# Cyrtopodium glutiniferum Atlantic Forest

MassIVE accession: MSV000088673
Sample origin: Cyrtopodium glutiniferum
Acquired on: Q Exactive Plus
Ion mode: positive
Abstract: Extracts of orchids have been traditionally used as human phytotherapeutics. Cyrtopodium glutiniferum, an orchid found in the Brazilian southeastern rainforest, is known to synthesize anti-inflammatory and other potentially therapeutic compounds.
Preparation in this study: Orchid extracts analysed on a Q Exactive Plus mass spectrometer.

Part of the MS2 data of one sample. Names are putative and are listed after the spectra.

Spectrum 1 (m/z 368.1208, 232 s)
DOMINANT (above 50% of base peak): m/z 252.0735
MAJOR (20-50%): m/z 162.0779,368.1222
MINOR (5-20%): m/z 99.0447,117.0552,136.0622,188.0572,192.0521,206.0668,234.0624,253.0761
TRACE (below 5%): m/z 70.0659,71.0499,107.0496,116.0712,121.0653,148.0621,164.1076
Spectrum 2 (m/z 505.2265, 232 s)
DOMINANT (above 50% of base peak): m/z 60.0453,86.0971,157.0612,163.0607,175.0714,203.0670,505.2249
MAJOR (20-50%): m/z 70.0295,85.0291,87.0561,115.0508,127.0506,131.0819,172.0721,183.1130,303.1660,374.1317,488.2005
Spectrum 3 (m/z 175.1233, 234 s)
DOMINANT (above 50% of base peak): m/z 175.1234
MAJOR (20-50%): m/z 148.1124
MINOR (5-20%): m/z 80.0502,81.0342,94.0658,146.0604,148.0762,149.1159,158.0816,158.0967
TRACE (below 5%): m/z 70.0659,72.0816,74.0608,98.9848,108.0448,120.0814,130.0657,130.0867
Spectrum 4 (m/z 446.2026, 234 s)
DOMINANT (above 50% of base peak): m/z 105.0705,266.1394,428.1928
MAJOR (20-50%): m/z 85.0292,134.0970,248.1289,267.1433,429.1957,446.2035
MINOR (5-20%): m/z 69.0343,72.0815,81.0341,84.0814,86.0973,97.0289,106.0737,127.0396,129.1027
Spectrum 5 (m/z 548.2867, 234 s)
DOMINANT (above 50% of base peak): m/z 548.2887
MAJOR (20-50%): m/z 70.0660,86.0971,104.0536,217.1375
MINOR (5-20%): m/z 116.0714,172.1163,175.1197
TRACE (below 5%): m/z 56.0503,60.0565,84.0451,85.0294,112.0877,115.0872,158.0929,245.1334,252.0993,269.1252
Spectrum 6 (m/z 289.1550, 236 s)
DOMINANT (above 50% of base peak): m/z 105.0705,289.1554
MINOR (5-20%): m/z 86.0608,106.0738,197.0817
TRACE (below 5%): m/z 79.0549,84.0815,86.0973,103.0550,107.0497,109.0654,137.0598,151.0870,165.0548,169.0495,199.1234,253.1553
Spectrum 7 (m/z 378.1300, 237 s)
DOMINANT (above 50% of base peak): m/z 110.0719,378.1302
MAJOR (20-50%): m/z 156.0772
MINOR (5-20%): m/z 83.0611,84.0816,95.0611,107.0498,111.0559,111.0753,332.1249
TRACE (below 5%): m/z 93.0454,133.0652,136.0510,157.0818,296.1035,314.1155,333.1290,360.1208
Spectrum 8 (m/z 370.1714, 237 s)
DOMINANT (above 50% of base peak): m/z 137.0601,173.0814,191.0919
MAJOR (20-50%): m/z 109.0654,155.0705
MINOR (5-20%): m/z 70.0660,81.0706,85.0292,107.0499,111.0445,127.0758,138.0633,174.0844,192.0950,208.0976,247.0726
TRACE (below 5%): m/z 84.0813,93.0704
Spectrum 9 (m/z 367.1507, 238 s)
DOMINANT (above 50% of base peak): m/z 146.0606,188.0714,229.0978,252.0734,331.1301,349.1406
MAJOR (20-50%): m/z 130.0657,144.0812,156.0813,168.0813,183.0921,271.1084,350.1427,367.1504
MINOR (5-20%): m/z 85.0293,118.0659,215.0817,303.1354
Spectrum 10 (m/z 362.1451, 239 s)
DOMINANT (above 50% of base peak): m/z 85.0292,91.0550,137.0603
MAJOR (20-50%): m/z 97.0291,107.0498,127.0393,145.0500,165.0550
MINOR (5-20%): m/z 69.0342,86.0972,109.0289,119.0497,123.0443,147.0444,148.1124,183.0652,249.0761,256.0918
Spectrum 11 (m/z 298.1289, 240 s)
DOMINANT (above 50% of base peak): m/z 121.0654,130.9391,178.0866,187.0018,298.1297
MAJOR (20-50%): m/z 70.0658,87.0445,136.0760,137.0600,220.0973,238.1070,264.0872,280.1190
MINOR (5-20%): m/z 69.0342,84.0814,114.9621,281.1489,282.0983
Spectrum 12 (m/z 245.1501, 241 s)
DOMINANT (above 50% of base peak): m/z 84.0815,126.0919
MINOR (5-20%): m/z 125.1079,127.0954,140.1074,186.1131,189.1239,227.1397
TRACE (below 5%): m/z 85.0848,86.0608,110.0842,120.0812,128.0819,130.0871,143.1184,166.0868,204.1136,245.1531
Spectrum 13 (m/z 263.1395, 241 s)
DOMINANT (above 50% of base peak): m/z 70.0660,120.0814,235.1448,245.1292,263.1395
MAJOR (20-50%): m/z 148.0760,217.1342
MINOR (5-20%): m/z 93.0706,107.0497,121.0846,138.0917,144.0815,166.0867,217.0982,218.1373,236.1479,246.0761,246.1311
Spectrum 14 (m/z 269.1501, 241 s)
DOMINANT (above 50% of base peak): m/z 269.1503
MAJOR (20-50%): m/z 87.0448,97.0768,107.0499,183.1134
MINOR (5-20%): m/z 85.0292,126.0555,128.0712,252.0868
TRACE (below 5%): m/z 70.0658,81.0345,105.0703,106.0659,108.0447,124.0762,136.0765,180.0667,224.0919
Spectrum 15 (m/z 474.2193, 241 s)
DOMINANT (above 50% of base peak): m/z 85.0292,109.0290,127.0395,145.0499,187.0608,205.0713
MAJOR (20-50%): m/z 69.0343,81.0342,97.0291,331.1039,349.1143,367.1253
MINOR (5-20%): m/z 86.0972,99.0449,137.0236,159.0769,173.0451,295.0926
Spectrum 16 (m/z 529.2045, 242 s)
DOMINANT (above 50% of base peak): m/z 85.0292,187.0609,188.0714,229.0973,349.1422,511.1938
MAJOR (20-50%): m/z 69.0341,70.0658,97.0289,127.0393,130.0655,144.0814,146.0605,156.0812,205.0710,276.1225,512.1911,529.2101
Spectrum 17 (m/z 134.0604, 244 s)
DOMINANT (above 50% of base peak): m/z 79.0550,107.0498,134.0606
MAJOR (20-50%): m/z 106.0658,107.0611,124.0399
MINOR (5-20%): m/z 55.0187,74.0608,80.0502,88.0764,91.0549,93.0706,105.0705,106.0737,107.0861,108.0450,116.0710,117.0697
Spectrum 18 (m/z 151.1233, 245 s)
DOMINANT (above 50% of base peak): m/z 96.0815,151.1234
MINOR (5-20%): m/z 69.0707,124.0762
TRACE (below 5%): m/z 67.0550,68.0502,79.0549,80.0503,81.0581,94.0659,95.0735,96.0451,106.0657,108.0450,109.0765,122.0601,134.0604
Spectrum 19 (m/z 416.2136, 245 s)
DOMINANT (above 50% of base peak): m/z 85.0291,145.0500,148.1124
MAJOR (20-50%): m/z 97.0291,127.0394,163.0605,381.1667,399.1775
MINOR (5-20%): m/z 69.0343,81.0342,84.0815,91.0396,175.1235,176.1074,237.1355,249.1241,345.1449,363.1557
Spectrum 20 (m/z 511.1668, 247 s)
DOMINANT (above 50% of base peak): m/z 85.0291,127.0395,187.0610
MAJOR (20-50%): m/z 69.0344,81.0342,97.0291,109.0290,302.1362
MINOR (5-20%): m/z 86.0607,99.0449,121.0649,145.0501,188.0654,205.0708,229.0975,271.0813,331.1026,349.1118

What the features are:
1 (368.1208): Ion C14H18N5O7+, likely [M+H]+ of C14H17N5O7; structure open. Confidence 0.99.
Annotated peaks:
368.1222 = C14H18N5O7+ (precursor)
252.0735 = C9H10N5O4+ (C5H8O3 lost)
206.0668 = C7H12NO6+ (C7H6N4O lost)
188.0572 = C8H6N5O+ (C6H12O6 lost)
136.0622 = C5H6N5+
121.0653 = C8H9O+
117.0552 = C5H9O3+
99.0447 = C5H7O2+
70.0659 = C4H8N+
Chance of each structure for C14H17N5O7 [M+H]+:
O=C(O)CC(Nc1ncnc2c1ncn2C1CC(O)C(CO)O1)C(=O)O (in silico) (0.21)
other (0.79)
2 (505.2265): Ion C19H33N6O10+, likely [M+H]+ of C19H32N6O10; structure open.
Annotated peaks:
505.2249 = C19H33N6O10+ (precursor)
488.2005 = C19H30N5O10+ (NH3 lost)
374.1317 = C13H20N5O8+ (C6H13NO2 lost)
203.0670 = C7H11N2O5+
183.1130 = C9H15N2O2+
175.0714 = C6H11N2O4+
172.0721 = C6H10N3O3+
163.0607 = C6H11O5+
157.0612 = C6H9N2O3+
131.0819 = C5H11N2O2+
127.0506 = C5H7N2O2+
115.0508 = C4H7N2O2+
87.0561 = C3H7N2O+
86.0971 = C5H12N+
85.0291 = C4H5O2+
70.0295 = C3H4NO+
60.0453 = C2H6NO+
3 (175.1233): Composition C11H15N2+; not identified further. May be an in-source fragment.
Annotated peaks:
175.1234 = C11H15N2+ (precursor)
158.0967 = C11H12N+ (NH3 lost)
148.1124 = C10H14N+ (HCN lost)
130.0657 = C9H8N+ (C2H7N lost)
120.0814 = C8H10N+ (C3H5N lost)
94.0658 = C6H8N+ (C5H7N lost)
80.0502 = C5H6N+ (C6H9N lost)
72.0816 = C4H10N+ (C7H5N lost)
70.0659 = C4H8N+ (C7H7N lost)
4 (446.2026): Ion C20H32NO10+, likely [M+H]+ of C20H31NO10; structure open. Confidence 0.99.
Annotated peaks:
446.2035 = C20H32NO10+ (precursor)
428.1928 = C20H30NO9+ (H2O lost)
266.1394 = C14H20NO4+ (C6H12O6 lost)
248.1289 = C14H18NO3+ (C6H14O7 lost)
134.0970 = C9H12N+
127.0396 = C6H7O3+
105.0705 = C8H9+
97.0289 = C5H5O2+
86.0973 = C5H12N+
85.0292 = C4H5O2+
84.0814 = C5H10N+
81.0341 = C5H5O+
72.0815 = C4H10N+
69.0343 = C4H5O+
5 (548.2867): Ion C22H42N7O7S+, likely [M+H]+ of C22H41N7O7S; structure open. Confidence 0.98.
Annotated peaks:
548.2887 = C22H42N7O7S+ (precursor)
269.1252 = C11H17N4O4+
252.0993 = C11H14N3O4+
217.1375 = C10H21N2OS+
175.1197 = C6H15N4O2+
172.1163 = C9H18NS+
158.0929 = C6H12N3O2+
116.0714 = C5H10NO2+
115.0872 = C5H11N2O+
112.0877 = C5H10N3+
104.0536 = C4H10NS+
86.0971 = C5H12N+
85.0294 = C4H5O2+
84.0451 = C4H6NO+
70.0660 = C4H8N+
56.0503 = C3H6N+
6 (289.1550): Composition C16H21N2O3+; not identified further. Confidence 0.99.
Annotated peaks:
289.1554 = C16H21N2O3+ (precursor)
105.0705 = C8H9+ (C8H12N2O3 lost)
86.0608 = C4H8NO+
7 (378.1300): Ion C17H20N3O7+, likely [M+H]+ of C17H19N3O7; structure open.
Annotated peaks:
378.1302 = C17H20N3O7+ (precursor)
360.1208 = C17H18N3O6+ (H2O lost)
332.1249 = C16H18N3O5+ (CH2O2 lost)
156.0772 = C6H10N3O2+
111.0559 = C5H7N2O+
110.0719 = C5H8N3+
107.0498 = C7H7O+
95.0611 = C5H7N2+
84.0816 = C5H10N+
83.0611 = C4H7N2+
Chance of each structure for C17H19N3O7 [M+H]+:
O=C(CC(O)(Cc1ccc(O)cc1)C(=O)O)NC(Cc1cnc[nH]1)C(=O)O (in silico) (0.06)
O=C(O)CC(O)(Cc1ccc(O)cc1)C(=O)NC(Cc1cnc[nH]1)C(=O)O (in silico) (0.04)
other (0.90)
8 (370.1714): Ion C14H28NO10+, likely [M+NH4]+ of C14H24O10; structure open. Confidence 0.99.
Annotated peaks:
208.0976 = C11H14NO3+ (C3H14O7 lost)
191.0919 = C8H15O5+ (C6H13NO5 lost)
173.0814 = C8H13O4+ (C6H15NO6 lost)
155.0705 = C8H11O3+
137.0601 = C8H9O2+
127.0758 = C7H11O2+
111.0445 = C6H7O2+
109.0654 = C7H9O+
107.0499 = C7H7O+
93.0704 = C7H9+
85.0292 = C4H5O2+
81.0706 = C6H9+
9 (367.1507): Ion C17H23N2O7+, likely [M+H]+ of C17H22N2O7; structure open.
Annotated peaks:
367.1504 = C17H23N2O7+ (precursor)
349.1406 = C17H21N2O6+ (H2O lost)
331.1301 = C17H19N2O5+ (2 H2O lost)
303.1354 = C16H19N2O4+ (CH2O2 + H2O lost)
271.1084 = C15H15N2O3+ (C2H8O4 lost)
229.0978 = C13H13N2O2+ (C4H10O5 lost)
215.0817 = C12H11N2O2+ (C5H12O5 lost)
188.0714 = C11H10NO2+ (C6H13NO5 lost)
183.0921 = C12H11N2+ (C5H12O7 lost)
168.0813 = C12H10N+ (C5H13NO7 lost)
156.0813 = C11H10N+
146.0606 = C9H8NO+
144.0812 = C10H10N+
130.0657 = C9H8N+
118.0659 = C8H8N+
85.0293 = C4H5O2+
Chance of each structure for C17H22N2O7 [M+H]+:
1-beta-D-Glucopyranosyl-L-tryptophan, NC(Cc1cn(C2OC(CO)C(O)C(O)C2O)c2ccccc12)C(=O)O (0.10)
Tryptophan 2-C-mannoside, NC(Cc1c(C2OC(CO)C(O)C(O)C2O)[nH]c2ccccc12)C(=O)O (0.05)
other (0.85)
10 (362.1451): Composition C15H24NO9+; not identified further. Confidence 1.00.
Annotated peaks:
249.0761 = C13H13O5+ (C2H11NO4 lost)
183.0652 = C9H11O4+ (C6H13NO5 lost)
165.0550 = C9H9O3+ (C6H15NO6 lost)
147.0444 = C9H7O2+
145.0500 = C6H9O4+
137.0603 = C8H9O2+
127.0393 = C6H7O3+
123.0443 = C7H7O2+
119.0497 = C8H7O+
109.0289 = C6H5O2+
107.0498 = C7H7O+
97.0291 = C5H5O2+
91.0550 = C7H7+
85.0292 = C4H5O2+
69.0342 = C4H5O+
11 (298.1289): Composition C14H20NO6+; not identified further. Confidence 0.98.
Annotated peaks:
298.1297 = C14H20NO6+ (precursor)
282.0983 = C13H16NO6+ (CH4 lost)
280.1190 = C14H18NO5+ (H2O lost)
264.0872 = C13H14NO5+ (CH6O lost)
220.0973 = C12H14NO3+ (C2H6O3 lost)
178.0866 = C10H12NO2+ (C4H8O4 lost)
137.0600 = C8H9O2+ (C6H11NO4 lost)
136.0760 = C8H10NO+ (C6H10O5 lost)
121.0654 = C8H9O+ (C6H11NO5 lost)
87.0445 = C4H7O2+
84.0814 = C5H10N+
70.0658 = C4H8N+
69.0342 = C4H5O+
Chance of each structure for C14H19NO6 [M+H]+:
COc1ccc(C=NC2C(O)OC(CO)C(O)C2O)cc1 (0.12)
other (0.88)
12 (245.1501): Ion C11H21N2O4+, likely [M+H]+ of C11H20N2O4; structure open. Class: Carboxylic acids and derivatives.
Annotated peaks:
245.1531 = C11H21N2O4+ (precursor)
227.1397 = C11H19N2O3+ (H2O lost)
189.1239 = C8H17N2O3+ (C3H4O lost)
186.1131 = C9H16NO3+ (C2H5NO lost)
140.1074 = C8H14NO+ (C3H7NO3 lost)
126.0919 = C7H12NO+ (C4H9NO3 lost)
125.1079 = C7H13N2+ (C4H8O4 lost)
84.0815 = C5H10N+ (C6H11NO4 lost)
Chance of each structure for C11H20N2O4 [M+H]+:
CCC(=O)NC(CCCCNC(C)=O)C(=O)O (in silico) (0.12)
other (0.88)
13 (263.1395): Ion C14H19N2O3+, likely [M+H]+ of C14H18N2O3; structure open.
Annotated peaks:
263.1395 = C14H19N2O3+ (precursor)
245.1292 = C14H17N2O2+ (H2O lost)
235.1448 = C13H19N2O2+ (CO lost)
217.1342 = C13H17N2O+ (CH2O2 lost)
217.0982 = C12H13N2O2+ (C2H6O lost)
166.0867 = C9H12NO2+ (C5H7NO lost)
148.0760 = C9H10NO+ (C5H9NO2 lost)
144.0815 = C10H10N+ (C4H9NO3 lost)
138.0917 = C8H12NO+ (C6H7NO2 lost)
120.0814 = C8H10N+ (C6H9NO3 lost)
107.0497 = C7H7O+ (C7H12N2O2 lost)
93.0706 = C7H9+ (C7H10N2O3 lost)
70.0660 = C4H8N+ (C10H11NO3 lost)
14 (269.1501): Ion formula probably C13H21N2O4+.
Annotated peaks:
269.1503 = C13H21N2O4+ (precursor)
224.0919 = C11H14NO4+ (C2H7N lost)
183.1134 = C9H15N2O2+ (C4H6O2 lost)
180.0667 = C9H10NO3+ (C4H11NO lost)
136.0765 = C8H10NO+ (C5H11NO3 lost)
128.0712 = C6H10NO2+ (C7H11NO2 lost)
126.0555 = C6H8NO2+ (C7H13NO2 lost)
124.0762 = C7H10NO+ (C6H11NO3 lost)
108.0447 = C6H6NO+ (C7H15NO3 lost)
107.0499 = C7H7O+ (C6H14N2O3 lost)
106.0659 = C7H8N+ (C6H13NO4 lost)
105.0703 = C8H9+ (C5H12N2O4 lost)
97.0768 = C5H9N2+ (C8H12O4 lost)
87.0448 = C4H7O2+ (C9H14N2O2 lost)
85.0292 = C4H5O2+ (C9H16N2O2 lost)
81.0345 = C5H5O+ (C8H16N2O3 lost)
70.0658 = C4H8N+ (C9H13NO4 lost)
15 (474.2193): Ion C18H36NO13+, likely [M+NH4]+ of C18H32O13; structure open. Confidence 0.97.
Annotated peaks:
205.0713 = C8H13O6+
187.0608 = C8H11O5+
173.0451 = C7H9O5+
145.0499 = C6H9O4+
137.0236 = C7H5O3+
127.0395 = C6H7O3+
109.0290 = C6H5O2+
99.0449 = C5H7O2+
97.0291 = C5H5O2+
85.0292 = C4H5O2+
81.0342 = C5H5O+
69.0343 = C4H5O+
16 (529.2045): Ion C23H33N2O12+, likely [M+H]+ of C23H32N2O12; structure open. Confidence 0.96.
Annotated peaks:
529.2101 = C23H33N2O12+ (precursor)
511.1938 = C23H31N2O11+ (H2O lost)
349.1422 = C17H21N2O6+ (C6H12O6 lost)
229.0973 = C13H13N2O2+
205.0710 = C8H13O6+
188.0714 = C11H10NO2+
187.0609 = C8H11O5+
156.0812 = C11H10N+
146.0605 = C9H8NO+
144.0814 = C10H10N+
130.0655 = C9H8N+
127.0393 = C6H7O3+
97.0289 = C5H5O2+
85.0292 = C4H5O2+
70.0658 = C4H8N+
69.0341 = C4H5O+
17 (134.0604): Composition C8H8NO+; not identified further. Confidence 0.98.
Annotated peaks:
134.0606 = C8H8NO+ (precursor)
108.0450 = C6H6NO+ (C2H2 lost)
107.0498 = C7H7O+ (HCN lost)
106.0658 = C7H8N+ (CO lost)
91.0549 = C7H7+ (HNCO lost)
80.0502 = C5H6N+ (C3H2O lost)
79.0550 = C6H7+ (C2HNO lost)
55.0187 = C3H3O+ (C5H5N lost)
18 (151.1233): Composition C9H15N2+; not identified further. Confidence 0.98.
Annotated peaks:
151.1234 = C9H15N2+ (precursor)
106.0657 = C7H8N+ (C2H7N lost)
96.0815 = C6H10N+ (C3H5N lost)
94.0659 = C6H8N+ (C3H7N lost)
79.0549 = C6H7+ (C3H8N2 lost)
69.0707 = C5H9+ (C4H6N2 lost)
19 (416.2136): Composition C16H34NO11+; not identified further.
Annotated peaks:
237.1355 = C10H21O6+ (C6H13NO5 lost)
176.1074 = C11H14NO+
163.0605 = C6H11O5+
145.0500 = C6H9O4+
127.0394 = C6H7O3+
97.0291 = C5H5O2+
91.0396 = C3H7O3+
85.0291 = C4H5O2+
81.0342 = C5H5O+
69.0343 = C4H5O+
20 (511.1668): Composition C20H31O15+; not identified further. Confidence 0.93.
Annotated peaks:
205.0708 = C8H13O6+
187.0610 = C8H11O5+
145.0501 = C6H9O4+
127.0395 = C6H7O3+
121.0649 = C8H9O+
109.0290 = C6H5O2+
99.0449 = C5H7O2+
97.0291 = C5H5O2+
85.0291 = C4H5O2+
81.0342 = C5H5O+
69.0344 = C4H5O+
